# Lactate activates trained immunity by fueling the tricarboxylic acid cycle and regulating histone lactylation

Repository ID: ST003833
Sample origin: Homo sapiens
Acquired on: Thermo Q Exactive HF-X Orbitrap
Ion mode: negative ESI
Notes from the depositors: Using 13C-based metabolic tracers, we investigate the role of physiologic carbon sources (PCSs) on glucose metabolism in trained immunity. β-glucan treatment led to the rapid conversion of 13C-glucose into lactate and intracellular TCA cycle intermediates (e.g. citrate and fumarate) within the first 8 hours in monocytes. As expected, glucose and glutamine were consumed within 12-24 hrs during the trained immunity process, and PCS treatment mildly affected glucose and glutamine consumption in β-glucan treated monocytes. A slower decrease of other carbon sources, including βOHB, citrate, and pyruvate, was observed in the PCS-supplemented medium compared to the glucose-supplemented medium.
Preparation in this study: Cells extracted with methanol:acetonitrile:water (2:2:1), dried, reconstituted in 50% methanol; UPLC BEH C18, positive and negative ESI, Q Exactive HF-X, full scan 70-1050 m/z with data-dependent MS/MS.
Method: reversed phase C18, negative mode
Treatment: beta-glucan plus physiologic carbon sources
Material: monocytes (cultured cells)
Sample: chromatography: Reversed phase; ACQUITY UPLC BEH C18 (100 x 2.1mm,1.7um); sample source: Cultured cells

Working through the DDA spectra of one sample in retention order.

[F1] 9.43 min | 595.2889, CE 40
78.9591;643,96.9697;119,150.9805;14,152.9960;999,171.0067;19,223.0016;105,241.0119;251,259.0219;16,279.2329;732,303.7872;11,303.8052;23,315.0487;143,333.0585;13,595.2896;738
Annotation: lysophosphatidylinositol; LPI 18:2; C27H49O12P; [M-H]-. The chain is known only by its carbons and double bonds.
Fragment ions: 78.9591 O3P-; 96.9697 H2O4P-; 152.9960 C3H6O5P-; 279.2329 C18H31O2-; 595.2896 C27H48O12P- precursor

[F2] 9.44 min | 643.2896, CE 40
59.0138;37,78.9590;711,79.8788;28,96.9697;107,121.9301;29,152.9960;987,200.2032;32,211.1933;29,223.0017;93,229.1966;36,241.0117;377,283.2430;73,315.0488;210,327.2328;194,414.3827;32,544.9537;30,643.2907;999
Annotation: Level 3: LPI 22:6 | C31H49O12P | [M-H]-. Double-bond position and branching are not determined.
Fragment ions: 78.9590 O3P-; 96.9697 H2O4P-; 152.9960 C3H6O5P-; 283.2430 C21H31-; 643.2907 C31H48O12P- precursor

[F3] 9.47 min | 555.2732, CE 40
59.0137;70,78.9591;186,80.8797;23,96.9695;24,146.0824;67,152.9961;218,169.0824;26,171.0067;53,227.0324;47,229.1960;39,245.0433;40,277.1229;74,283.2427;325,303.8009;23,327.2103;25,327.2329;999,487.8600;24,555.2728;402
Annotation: LPG 22:6, C28H45O9P, [M-H]-; lysophosphatidylglycerol by its class-specific fragments.
Fragment ions: 59.0137 C2H3O2-; 78.9591 O3P-; 152.9961 C3H6O5P-; 171.0067 C3H8O6P-; 283.2427 C21H31-; 555.2728 C28H44O9P- precursor

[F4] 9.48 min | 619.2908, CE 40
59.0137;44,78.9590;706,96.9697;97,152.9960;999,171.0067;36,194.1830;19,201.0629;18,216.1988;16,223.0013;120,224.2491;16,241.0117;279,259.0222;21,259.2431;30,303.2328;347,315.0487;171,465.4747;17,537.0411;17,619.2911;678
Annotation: [M-H]- of LPI 20:4, C29H49O12P (rule-based lipid annotation).
Fragment ions: 59.0137 C2H3O2-; 78.9590 O3P-; 96.9697 H2O4P-; 152.9960 C3H6O5P-; 303.2328 C20H31O2-; 619.2911 C29H48O12P- precursor

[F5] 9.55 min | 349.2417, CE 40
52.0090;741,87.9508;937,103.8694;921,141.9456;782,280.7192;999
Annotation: No annotation.

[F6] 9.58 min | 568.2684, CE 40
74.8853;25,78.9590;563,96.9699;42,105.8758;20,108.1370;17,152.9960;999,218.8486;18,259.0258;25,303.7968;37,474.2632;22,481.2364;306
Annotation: Ion formula C28H43NO9P-; adduct and structure open. Confidence 1.00.
Fragment ions: 78.9590 O3P-; 96.9699 H2O4P-; 152.9960 C3H6O5P-; 481.2364 C25H38O7P-

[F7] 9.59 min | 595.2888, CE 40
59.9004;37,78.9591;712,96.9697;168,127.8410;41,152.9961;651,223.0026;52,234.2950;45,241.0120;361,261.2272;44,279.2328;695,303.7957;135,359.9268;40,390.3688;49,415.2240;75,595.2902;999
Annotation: Fragments are those of a lysophosphatidylinositol. Mass fits LPI 18:2, C27H49O12P, as [M-H]-. Double-bond position and branching are not determined.
Fragment ions: 78.9591 O3P-; 96.9697 H2O4P-; 152.9961 C3H6O5P-; 279.2328 C18H31O2-; 415.2240 C21H36O6P-; 595.2902 C27H48O12P- precursor

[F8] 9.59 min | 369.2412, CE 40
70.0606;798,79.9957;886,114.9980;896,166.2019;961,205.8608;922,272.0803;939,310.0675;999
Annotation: Unknown.

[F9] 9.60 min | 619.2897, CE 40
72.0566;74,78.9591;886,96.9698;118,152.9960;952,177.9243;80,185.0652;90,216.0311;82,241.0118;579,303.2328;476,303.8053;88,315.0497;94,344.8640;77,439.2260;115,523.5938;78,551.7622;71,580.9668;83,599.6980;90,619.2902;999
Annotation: LPI 20:4, C29H49O12P, [M-H]-; lysophosphatidylinositol by its class-specific fragments. Double-bond position and branching are not determined.
Fragment ions: 78.9591 O3P-; 96.9698 H2O4P-; 152.9960 C3H6O5P-; 185.0652 C5H13O7-; 303.2328 C20H31O2-; 439.2260 C23H36O6P-; 619.2902 C29H48O12P- precursor

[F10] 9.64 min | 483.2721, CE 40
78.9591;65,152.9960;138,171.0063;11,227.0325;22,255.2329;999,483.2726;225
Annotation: Level 3: LPG 16:0 | C22H45O9P | [M-H]-.
Fragment ions: 78.9591 O3P-; 152.9960 C3H6O5P-; 255.2329 C16H31O2-; 483.2726 C22H44O9P- precursor

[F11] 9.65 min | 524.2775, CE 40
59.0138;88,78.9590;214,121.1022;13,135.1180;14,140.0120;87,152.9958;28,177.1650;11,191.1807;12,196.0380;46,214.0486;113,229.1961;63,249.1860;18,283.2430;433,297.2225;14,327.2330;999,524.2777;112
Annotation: Level 3: LPE 22:6 | C27H44NO7P | [M-H]-.
Fragment ions: 59.0138 C2H3O2-; 78.9590 O3P-; 140.0120 C2H7NO4P-; 196.0380 C5H11NO5P-; 229.1961 C17H25-; 283.2430 C21H31-; 524.2777 C27H43NO7P- precursor

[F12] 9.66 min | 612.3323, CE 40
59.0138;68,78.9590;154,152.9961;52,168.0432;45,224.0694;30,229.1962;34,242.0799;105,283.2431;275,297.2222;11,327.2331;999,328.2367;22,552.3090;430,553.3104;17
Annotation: Level 3: LPC 22:6 | C30H50NO7P | [M+HCOO]-.
Fragment ions: 59.0138 C2H3O2-; 78.9590 O3P-; 152.9961 C3H6O5P-; 168.0432 C4H11NO4P-; 283.2431 C21H31-; 552.3090 C29H47NO7P-

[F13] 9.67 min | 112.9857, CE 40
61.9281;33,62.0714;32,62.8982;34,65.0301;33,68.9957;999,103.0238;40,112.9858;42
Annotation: Likely formula C2HF3O2 ([M-H]-, ion C2F3O2-). Confidence 0.96.
Ranked candidates for C2HF3O2 [M-H]-: Trifluoroacetic acid, O=C(O)C(F)(F)F, p=50%; 2,2-difluoro-2-hydroxyacetyl fluoride, O=C(F)C(O)(F)F, p=8%; 3,3,4-trifluorodioxetane, FC1OOC1(F)F, p=4%; something else, p=38%
Fragment ions: 68.9957 CF3-; 112.9858 C2F3O2- precursor

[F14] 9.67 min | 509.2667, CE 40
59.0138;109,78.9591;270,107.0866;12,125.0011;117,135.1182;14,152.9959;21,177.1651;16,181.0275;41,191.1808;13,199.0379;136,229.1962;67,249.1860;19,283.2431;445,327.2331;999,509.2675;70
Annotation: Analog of LPG 22:6; mass difference -46.0055, -CH2O2. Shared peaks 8, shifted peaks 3. Ion C27H42O7P-, neutral C27H43O7P. Treat the relationship as a lead only.
Fragment ions: 78.9591 O3P-; 125.0011 C2H6O4P-; 152.9959 C3H6O5P-; 177.1651 C13H21-; 191.1808 C14H23-; 229.1962 C17H25-; 249.1860 C16H25O2-; 283.2431 C21H31-; 509.2675 C27H42O7P- precursor

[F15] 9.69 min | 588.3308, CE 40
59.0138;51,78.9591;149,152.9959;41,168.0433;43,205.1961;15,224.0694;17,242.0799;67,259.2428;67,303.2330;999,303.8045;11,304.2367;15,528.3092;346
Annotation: lysophosphatidylcholine; LPC 20:4; C28H50NO7P; [M+HCOO]-.
Fragment ions: 59.0138 C2H3O2-; 78.9591 O3P-; 152.9959 C3H6O5P-; 168.0433 C4H11NO4P-; 259.2428 C19H31-; 303.2330 C20H31O2-; 528.3092 C27H47NO7P-

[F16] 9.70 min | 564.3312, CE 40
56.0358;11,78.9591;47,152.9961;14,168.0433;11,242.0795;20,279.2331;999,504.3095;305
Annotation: Lipid: LPC 18:2 (C26H50NO7P, [M+HCOO]-). Double-bond position and branching are not determined.
Fragment ions: 78.9591 O3P-; 279.2331 C18H31O2-; 504.3095 C25H47NO7P-

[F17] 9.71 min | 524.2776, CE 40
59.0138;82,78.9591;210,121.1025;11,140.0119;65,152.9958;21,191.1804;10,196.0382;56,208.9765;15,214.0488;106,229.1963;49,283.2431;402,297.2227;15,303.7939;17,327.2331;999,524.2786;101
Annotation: lysophosphatidylethanolamine; LPE 22:6; C27H44NO7P; [M-H]-.
Fragment ions: 59.0138 C2H3O2-; 78.9591 O3P-; 140.0119 C2H7NO4P-; 229.1963 C17H25-; 283.2431 C21H31-; 524.2786 C27H43NO7P- precursor

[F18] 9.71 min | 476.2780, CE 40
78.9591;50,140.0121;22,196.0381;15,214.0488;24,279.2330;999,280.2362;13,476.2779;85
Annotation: Lipid: LPE 18:2 (C23H44NO7P, [M-H]-). The chain is known only by its carbons and double bonds.
Fragment ions: 78.9591 O3P-; 279.2330 C18H31O2-; 476.2779 C23H43NO7P- precursor

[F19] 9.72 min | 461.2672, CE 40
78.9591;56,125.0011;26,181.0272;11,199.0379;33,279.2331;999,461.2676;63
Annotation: Likely formula C23H43O7P ([M-H]-, ion C23H42O7P-). Class: Glycerophospholipids. Confidence 0.99.
Ranked candidates for C23H43O7P [M-H]-: CCCCCC=CCC=CCCCCCCCC(=O)OCC(O)COP(=O)(O)OCC, p=50%; CCCCCC=CCC=CCCCCCCCC(=O)OC(CO)COP(=O)(O)OCC (in silico), p=4%; something else, p=46%
Fragment ions: 78.9591 O3P-; 279.2331 C18H31O2-; 461.2676 C23H42O7P- precursor

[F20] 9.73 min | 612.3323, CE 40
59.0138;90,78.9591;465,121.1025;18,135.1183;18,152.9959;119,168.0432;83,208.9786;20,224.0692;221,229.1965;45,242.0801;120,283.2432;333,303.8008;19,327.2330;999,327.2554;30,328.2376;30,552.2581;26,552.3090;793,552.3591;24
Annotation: Fragments are those of a lysophosphatidylcholine. Mass fits LPC 22:6, C30H50NO7P, as [M+HCOO]-. Double-bond position and branching are not determined.
Fragment ions: 59.0138 C2H3O2-; 78.9591 O3P-; 152.9959 C3H6O5P-; 168.0432 C4H11NO4P-; 229.1965 C17H25-; 283.2432 C21H31-; 552.3090 C29H47NO7P-
